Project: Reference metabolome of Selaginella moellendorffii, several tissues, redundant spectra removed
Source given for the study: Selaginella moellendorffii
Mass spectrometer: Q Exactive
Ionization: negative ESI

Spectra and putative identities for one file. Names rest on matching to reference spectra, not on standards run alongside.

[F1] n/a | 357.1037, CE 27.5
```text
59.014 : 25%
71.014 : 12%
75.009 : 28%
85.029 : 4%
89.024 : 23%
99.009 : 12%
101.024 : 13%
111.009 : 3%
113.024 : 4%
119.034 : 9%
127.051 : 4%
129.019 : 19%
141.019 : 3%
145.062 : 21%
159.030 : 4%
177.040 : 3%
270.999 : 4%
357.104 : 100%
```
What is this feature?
C12H22O12, seen as [M-H]-. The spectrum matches Lactobionic acid, C(O)C1OC(OC(C(O)CO)C(O)C(O)C(=O)O)C(O)C(O)C1O (MSI level 2). Isomers are not excluded. Belongs to Lipids and lipid-like molecules / Fatty Acyls.
Peaks: m/z 59.014 C2H3O2-; m/z 71.014 C3H3O2-; m/z 75.009 C2H3O3-; m/z 85.029 C4H5O2-; m/z 89.024 C3H5O3-; m/z 99.009 C4H3O3-; m/z 101.024 C4H5O3-; m/z 111.009 C5H3O3-; m/z 113.024 C5H5O3-; m/z 119.034 C4H7O4-; m/z 129.019 C5H5O4-; m/z 141.019 C6H5O4-; m/z 159.030 C6H7O5-; m/z 177.040 C6H9O6-; m/z 357.104 precursor

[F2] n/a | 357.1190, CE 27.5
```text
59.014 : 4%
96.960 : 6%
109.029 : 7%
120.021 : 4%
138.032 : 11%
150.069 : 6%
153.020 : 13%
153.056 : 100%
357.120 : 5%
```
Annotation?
C16H21O9-; most likely C16H22O9 as [M-H]-. No structure assigned.
Peaks: m/z 59.014 C2H3O2-; m/z 109.029 C6H5O2-; m/z 138.032 C7H6O3-•; m/z 153.020 C7H5O4-; m/z 153.056 C8H9O3-; m/z 357.120 precursor

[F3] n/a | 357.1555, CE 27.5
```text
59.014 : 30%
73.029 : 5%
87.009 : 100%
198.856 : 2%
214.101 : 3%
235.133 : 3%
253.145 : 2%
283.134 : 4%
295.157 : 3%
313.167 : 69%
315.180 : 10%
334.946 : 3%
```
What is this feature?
Ion formula probably C17H25O8-.
Peaks: m/z 59.014 C2H3O2-; m/z 73.029 C3H5O2-; m/z 87.009 C3H3O3-; m/z 313.167 C16H25O6- loss of CO2
